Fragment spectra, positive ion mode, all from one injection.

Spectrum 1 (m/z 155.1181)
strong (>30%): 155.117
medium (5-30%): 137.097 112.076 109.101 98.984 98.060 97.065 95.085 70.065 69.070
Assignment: Assigned ions: 98.060 C5H8NO+, 95.085 C7H11+. Ion formula C8H15N2O+; adduct and structure open. Estimated probability 1.00. tR 3.1 min.

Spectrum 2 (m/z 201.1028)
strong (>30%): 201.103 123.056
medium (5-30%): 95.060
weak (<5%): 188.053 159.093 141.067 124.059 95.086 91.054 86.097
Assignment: Fragments: 123.056 C6H7N2O+, 95.060 C5H7N2+. C12H13N2O+; most likely C12H12N2O as [M+H]+. No structure assigned. Estimated probability 0.98. tR 3.1 min.
Chance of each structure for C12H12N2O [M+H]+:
  3-benzyl-5-methyl-1H-pyrazin-2-one, Cc1c[nH]c(=O)c(Cc2ccccc2)n1 0.19
  Cc1cnc(Cc2ccccc2)c(=O)[nH]1 (in silico) 0.04
  something else 0.77

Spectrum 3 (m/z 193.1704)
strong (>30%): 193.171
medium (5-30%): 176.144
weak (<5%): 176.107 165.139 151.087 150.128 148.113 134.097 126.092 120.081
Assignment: Peaks explained: 176.144 C12H18N+, 148.113 C10H14N+, 134.097 C9H12N+, 120.081 C8H10N+. Tentative composition C12H21N2+. Estimated probability 0.75. tR 3.1 min.

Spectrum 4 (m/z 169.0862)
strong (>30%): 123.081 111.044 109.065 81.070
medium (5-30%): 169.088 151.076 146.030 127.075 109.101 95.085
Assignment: Assigned ions: 123.081 C8H11O+, 111.044 C6H7O2+, 109.065 C7H9O+, 81.070 C6H9+. Ion formula C9H13O3+; adduct and structure open. Estimated probability 1.00. tR 3.1 min.

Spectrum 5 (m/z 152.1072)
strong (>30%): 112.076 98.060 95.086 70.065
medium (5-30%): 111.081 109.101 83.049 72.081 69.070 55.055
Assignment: Peaks explained: 98.060 C5H8NO+, 95.086 C7H11+, 70.065 C4H8N+. Ion formula C9H14NO+; adduct and structure open. Estimated probability 0.97. tR 3.1 min.

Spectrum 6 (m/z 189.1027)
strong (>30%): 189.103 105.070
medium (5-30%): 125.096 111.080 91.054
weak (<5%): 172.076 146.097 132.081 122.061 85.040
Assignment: Ion formula C11H13N2O+; adduct and structure open. Estimated probability 0.96. tR 3.1 min.

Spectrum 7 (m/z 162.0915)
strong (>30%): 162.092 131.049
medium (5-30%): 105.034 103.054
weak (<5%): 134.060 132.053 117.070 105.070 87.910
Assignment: Peaks explained: 131.049 C9H7O+, 103.054 C8H7+. Ion formula C10H12NO+; adduct and structure open. Estimated probability 1.00. tR 3.1 min.

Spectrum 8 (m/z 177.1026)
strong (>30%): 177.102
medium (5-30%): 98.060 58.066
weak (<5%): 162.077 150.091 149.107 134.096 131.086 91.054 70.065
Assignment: Peaks explained: 98.060 C5H8NO+, 58.066 C3H8N+. Tentative composition C10H13N2O+. Estimated probability 0.80. tR 3.1 min.

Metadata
Organism or sample type: Homo sapiens
Acquired on: Q Exactive
Study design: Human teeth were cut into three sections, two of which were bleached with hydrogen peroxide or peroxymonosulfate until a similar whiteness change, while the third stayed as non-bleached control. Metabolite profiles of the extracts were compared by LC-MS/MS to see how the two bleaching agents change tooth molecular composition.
Material: tooth crown (enamel and dentin)
Treatment: hydrogen peroxide bleaching
Method: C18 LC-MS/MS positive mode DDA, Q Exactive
Title: phase 3 300 human teeth samples
Repository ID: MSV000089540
